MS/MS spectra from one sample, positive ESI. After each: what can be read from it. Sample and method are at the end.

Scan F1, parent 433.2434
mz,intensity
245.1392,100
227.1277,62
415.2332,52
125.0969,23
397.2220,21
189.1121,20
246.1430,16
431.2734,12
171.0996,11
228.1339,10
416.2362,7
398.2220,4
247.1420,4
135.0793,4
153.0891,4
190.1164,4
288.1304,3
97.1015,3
Best ion formula, uncertain: C21H37O9+. Observed at 248 s.
Peaks:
  125.0969 = C8H13O+
  189.1121 = C9H17O4+
  227.1277 = C12H19O4+
  245.1392 = C12H21O5+
  397.2220 = C21H33O7+ (2 H2O lost)
  415.2332 = C21H35O8+ (H2O lost)

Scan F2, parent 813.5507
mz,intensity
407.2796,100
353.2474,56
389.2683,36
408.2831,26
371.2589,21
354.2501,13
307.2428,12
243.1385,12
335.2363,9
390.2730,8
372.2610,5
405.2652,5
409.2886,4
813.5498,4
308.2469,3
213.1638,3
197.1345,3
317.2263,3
Ion formula C48H77O10+; adduct and structure open. Confidence 1.00. Observed at 253 s.
Peaks:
  243.1385 = C16H19O2+
  307.2428 = C23H31+
  335.2363 = C24H31O+
  353.2474 = C24H33O2+
  371.2589 = C24H35O3+
  389.2683 = C24H37O4+
  405.2652 = C24H37O5+
  407.2796 = C24H39O5+
  813.5498 = C48H77O10+ precursor

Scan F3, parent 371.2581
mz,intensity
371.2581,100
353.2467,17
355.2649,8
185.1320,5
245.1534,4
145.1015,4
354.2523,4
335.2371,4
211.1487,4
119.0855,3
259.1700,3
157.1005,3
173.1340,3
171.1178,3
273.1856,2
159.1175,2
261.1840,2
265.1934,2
Ion formula C24H35O3+; adduct and structure open. Class: Steroids and steroid derivatives. Confidence 0.99. Observed at 269 s.
Peaks:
  119.0855 = C9H11+
  145.1015 = C11H13+
  157.1005 = C12H13+
  159.1175 = C12H15+
  171.1178 = C13H15+
  185.1320 = C14H17+
  211.1487 = C16H19+
  245.1534 = C16H21O2+
  259.1700 = C17H23O2+
  273.1856 = C18H25O2+ (C6H10O lost)
  335.2371 = C24H31O+ (2 H2O lost)
  353.2467 = C24H33O2+ (H2O lost)
  371.2581 = C24H35O3+ precursor
Ranked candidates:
  3beta,7alpha,12alpha-Trihydroxychol-5-en-24-oic Acid, CC(CCC(=O)O)C1CCC2C3C(O)C=C4CC(O)CCC4(C)C3CC(O)C12C as [M+H-2H2O]+ (0.06)
  3-Oxo-5beta-chola-7,9(11)-dien-24-oic Acid, CC(CCC(=O)O)C1CCC2C3=CCC4CC(=O)CCC4(C)C3=CCC21C as [M+H]+ (0.04)
  other (0.90)

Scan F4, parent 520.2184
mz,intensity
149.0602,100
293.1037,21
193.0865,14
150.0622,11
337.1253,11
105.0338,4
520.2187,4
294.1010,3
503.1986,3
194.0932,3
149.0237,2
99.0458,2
C26H34NO10+; most likely C26H30O10 as [M+NH4]+. No structure assigned. Confidence 0.96. Observed at 325 s.
Peaks:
  105.0338 = C7H5O+
  149.0602 = C9H9O2+
  193.0865 = C11H13O3+
  520.2187 = C26H34NO10+ precursor
Ranked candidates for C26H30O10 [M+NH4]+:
  O=C(CCC(=O)OCCOCCOC(=O)c1ccccc1)OCCOCCOC(=O)c1ccccc1 (in silico) (0.23)
  other (0.77)

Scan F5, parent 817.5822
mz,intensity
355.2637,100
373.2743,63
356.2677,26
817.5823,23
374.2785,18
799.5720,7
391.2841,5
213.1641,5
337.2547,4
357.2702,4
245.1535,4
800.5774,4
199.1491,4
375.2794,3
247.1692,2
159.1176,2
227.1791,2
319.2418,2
Ion formula C48H81O10+; adduct and structure open. Class: Steroids and steroid derivatives. Confidence 1.00. Observed at 270 s.
Peaks:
  213.1641 = C16H21+
  355.2637 = C24H35O2+
  373.2743 = C24H37O3+
  391.2841 = C24H39O4+
  799.5720 = C48H79O9+ (H2O lost)
  817.5823 = C48H81O10+ precursor

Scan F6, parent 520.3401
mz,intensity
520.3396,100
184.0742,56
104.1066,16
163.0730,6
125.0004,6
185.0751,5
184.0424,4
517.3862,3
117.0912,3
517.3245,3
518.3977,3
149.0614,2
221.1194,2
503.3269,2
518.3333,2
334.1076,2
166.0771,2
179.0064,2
[M+H]+ of LPC 18:2, C26H50NO7P (rule-based lipid annotation). Observed at 333 s.
Peaks:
  104.1066 = C5H14NO+
  117.0912 = C6H13O2+
  125.0004 = C2H6O4P+
  184.0742 = C5H15NO4P+
  520.3396 = C26H51NO7P+ precursor

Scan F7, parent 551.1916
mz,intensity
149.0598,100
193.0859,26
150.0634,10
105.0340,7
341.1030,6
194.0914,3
C30H31O10+; most likely C30H30O10 as [M+H]+. No structure assigned. Confidence 0.98. Observed at 353 s.
Peaks:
  105.0340 = C7H5O+
  149.0598 = C9H9O2+
  193.0859 = C11H13O3+
  341.1030 = C19H17O6+
Ranked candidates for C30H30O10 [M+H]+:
  O=C(OCCOCCOC(=O)c1ccccc1C(=O)OCCOCCOC(=O)c1ccccc1)c1ccccc1 (in silico) (0.22)
  other (0.78)

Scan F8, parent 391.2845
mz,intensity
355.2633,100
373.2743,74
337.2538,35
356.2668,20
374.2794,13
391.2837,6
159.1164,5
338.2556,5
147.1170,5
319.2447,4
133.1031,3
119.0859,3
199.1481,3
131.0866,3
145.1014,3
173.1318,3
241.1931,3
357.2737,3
Ion formula C24H39O4+; adduct and structure open. Class: Steroids and steroid derivatives. Possibly formed in the source. Confidence 1.00. Observed at 293 s.
Peaks:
  147.1170 = C11H15+
  159.1164 = C12H15+
  337.2538 = C24H33O+ (3 H2O lost)
  355.2633 = C24H35O2+ (2 H2O lost)
  373.2743 = C24H37O3+ (H2O lost)
  391.2837 = C24H39O4+ precursor

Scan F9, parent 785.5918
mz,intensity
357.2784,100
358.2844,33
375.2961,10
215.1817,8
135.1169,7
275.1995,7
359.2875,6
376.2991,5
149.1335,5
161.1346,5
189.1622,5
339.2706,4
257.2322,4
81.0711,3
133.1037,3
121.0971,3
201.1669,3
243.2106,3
Ion formula C48H81O8+; adduct and structure open. Confidence 0.99. Observed at 280 s.
Peaks:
  135.1169 = C10H15+
  149.1335 = C11H17+
  357.2784 = C24H37O2+

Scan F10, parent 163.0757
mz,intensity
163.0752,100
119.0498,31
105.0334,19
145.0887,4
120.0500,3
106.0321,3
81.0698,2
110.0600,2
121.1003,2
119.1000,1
Ion formula C10H11O2+; adduct and structure open. Confidence 1.00. Observed at 336 s.
Peaks:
  81.0698 = C6H9+ (C4H2O2 lost)
  105.0334 = C7H5O+ (C3H6O lost)
  119.0498 = C8H7O+ (C2H4O lost)
  163.0752 = C10H11O2+ precursor

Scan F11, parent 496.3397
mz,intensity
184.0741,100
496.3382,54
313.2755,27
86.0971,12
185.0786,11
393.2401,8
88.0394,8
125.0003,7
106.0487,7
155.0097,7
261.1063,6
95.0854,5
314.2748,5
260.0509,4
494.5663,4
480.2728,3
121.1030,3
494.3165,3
Ion formula C24H51NO7P+; adduct and structure open. Confidence 1.00. Observed at 338 s.
Peaks:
  86.0971 = C5H12N+
  88.0394 = C3H6NO2+
  95.0854 = C7H11+
  125.0003 = C2H6O4P+
  155.0097 = C3H8O5P+
  184.0741 = C5H15NO4P+
  393.2401 = C19H38O6P+
  496.3382 = C24H51NO7P+ precursor

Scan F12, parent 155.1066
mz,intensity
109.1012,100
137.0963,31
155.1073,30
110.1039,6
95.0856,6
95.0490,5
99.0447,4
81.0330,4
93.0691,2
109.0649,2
C9H15O2+; most likely C9H14O2 as [M+H]+. No structure assigned. Confidence 0.98. Observed at 250 s.
Peaks:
  95.0490 = C6H7O+ (C3H8O lost)
  95.0856 = C7H11+ (C2H4O2 lost)
  109.1012 = C8H13+ (CH2O2 lost)
  137.0963 = C9H13O+ (H2O lost)
  155.1073 = C9H15O2+ precursor
Ranked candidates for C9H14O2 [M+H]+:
  2-nonen-4-olide, CCCCCC1C=CC(=O)O1 (0.43)
  2-butan-2-yl-2,3-dihydropyran-6-one, CCC(C)C1CC=CC(=O)O1 (0.05)
  2-butyl-3-methyl-2H-furan-5-one, CCCCC1OC(=O)C=C1C (0.03)
  other (0.49)

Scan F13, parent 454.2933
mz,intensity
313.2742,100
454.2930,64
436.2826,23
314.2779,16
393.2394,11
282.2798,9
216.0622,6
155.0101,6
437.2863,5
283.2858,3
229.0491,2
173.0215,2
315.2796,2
Level 3: LPE 16:0 | C21H44NO7P | [M+H]+. Observed at 342 s.
Peaks:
  155.0101 = C3H8O5P+
  282.2798 = C18H36NO+
  313.2742 = C19H37O3+
  393.2394 = C19H38O6P+ (C2H7NO lost)
  436.2826 = C21H43NO6P+ (H2O lost)
  454.2930 = C21H45NO7P+ precursor

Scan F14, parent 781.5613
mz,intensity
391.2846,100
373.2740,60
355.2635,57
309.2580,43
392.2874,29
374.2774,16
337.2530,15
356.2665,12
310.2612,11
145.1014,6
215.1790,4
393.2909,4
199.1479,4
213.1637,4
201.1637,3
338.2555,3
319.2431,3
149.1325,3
Ion formula C48H77O8+; adduct and structure open. Class: Steroids and steroid derivatives. Confidence 1.00. Observed at 297 s.
Peaks:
  145.1014 = C11H13+
  199.1479 = C15H19+
  215.1790 = C16H23+
  309.2580 = C23H33+
  337.2530 = C24H33O+
  355.2635 = C24H35O2+
  373.2740 = C24H37O3+
  391.2846 = C24H39O4+

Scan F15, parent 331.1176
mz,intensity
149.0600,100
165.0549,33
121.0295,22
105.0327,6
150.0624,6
C18H19O6+; most likely C18H18O6 as [M+H]+. No structure assigned. Confidence 1.00. Observed at 327 s.
Peaks:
  105.0327 = C7H5O+
  149.0600 = C9H9O2+
  165.0549 = C9H9O3+
Ranked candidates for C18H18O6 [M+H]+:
  O=C(OCCOCCOC(=O)c1ccc(O)cc1)c1ccccc1 (in silico) (0.17)
  O=C(OCCOCCOC(=O)c1ccccc1O)c1ccccc1 (in silico) (0.06)
  other (0.77)

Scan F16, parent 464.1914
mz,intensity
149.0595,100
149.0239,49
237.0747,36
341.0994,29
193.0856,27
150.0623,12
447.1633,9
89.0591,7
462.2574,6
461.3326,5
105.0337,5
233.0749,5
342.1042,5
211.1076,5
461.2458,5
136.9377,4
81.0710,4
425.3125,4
C23H30NO9+; most likely C23H26O9 as [M+NH4]+. No structure assigned. Confidence 0.93. Observed at 267 s.
Peaks:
  89.0591 = C4H9O2+
  105.0337 = C7H5O+
  149.0239 = C8H5O3+
  149.0595 = C9H9O2+
  193.0856 = C11H13O3+

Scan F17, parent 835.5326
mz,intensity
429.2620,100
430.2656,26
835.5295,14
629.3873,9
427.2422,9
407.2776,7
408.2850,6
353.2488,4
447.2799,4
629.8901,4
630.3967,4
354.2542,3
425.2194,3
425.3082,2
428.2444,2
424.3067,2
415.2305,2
Ion formula C48H76NaO10+; adduct and structure open. Confidence 1.00. Observed at 254 s.
Peaks:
  353.2488 = C24H33O2+
  407.2776 = C22H40NaO5+
  427.2422 = C33H31+
  429.2620 = C24H38NaO5+
  835.5295 = C48H76NaO10+ precursor

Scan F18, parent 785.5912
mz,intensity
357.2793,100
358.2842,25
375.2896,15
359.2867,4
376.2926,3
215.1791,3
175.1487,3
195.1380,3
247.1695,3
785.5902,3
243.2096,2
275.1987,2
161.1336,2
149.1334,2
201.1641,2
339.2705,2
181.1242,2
Ion formula C48H81O8+; adduct and structure open. Confidence 1.00. Observed at 310 s.
Peaks:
  357.2793 = C24H37O2+
  375.2896 = C24H39O3+
  785.5902 = C48H81O8+ precursor

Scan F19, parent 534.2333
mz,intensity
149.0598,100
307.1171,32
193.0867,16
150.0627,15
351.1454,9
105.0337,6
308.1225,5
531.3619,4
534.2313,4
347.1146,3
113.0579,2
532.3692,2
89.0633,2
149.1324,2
C27H36NO10+; most likely C27H32O10 as [M+NH4]+. No structure assigned. Class: Benzene and substituted derivatives. Confidence 0.96. Observed at 339 s.
Peaks:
  105.0337 = C7H5O+
  149.0598 = C9H9O2+
  193.0867 = C11H13O3+
  307.1171 = C16H19O6+
  351.1454 = C18H23O7+
  534.2313 = C27H36NO10+ precursor
Ranked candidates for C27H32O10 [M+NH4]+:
  O=C(CCCC(=O)OCCOCCOC(=O)c1ccccc1)OCCOCCOC(=O)c1ccccc1 (in silico) (0.20)
  other (0.80)

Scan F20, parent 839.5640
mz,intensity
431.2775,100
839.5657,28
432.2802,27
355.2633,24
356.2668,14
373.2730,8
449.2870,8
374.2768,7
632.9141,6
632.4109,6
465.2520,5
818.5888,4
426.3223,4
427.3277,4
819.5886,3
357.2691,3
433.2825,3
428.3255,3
Ion formula C48H80NaO10+; adduct and structure open. Confidence 1.00. Observed at 271 s.
Peaks:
  355.2633 = C24H35O2+
  431.2775 = C24H40NaO5+
  449.2870 = C24H42NaO6+
  839.5657 = C48H80NaO10+ precursor

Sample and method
Organism: Homo sapiens
Acquired on: maXis
Material: feces
Project: Danone fermentation study
Keywords: fecal, fermentation, fermented foods
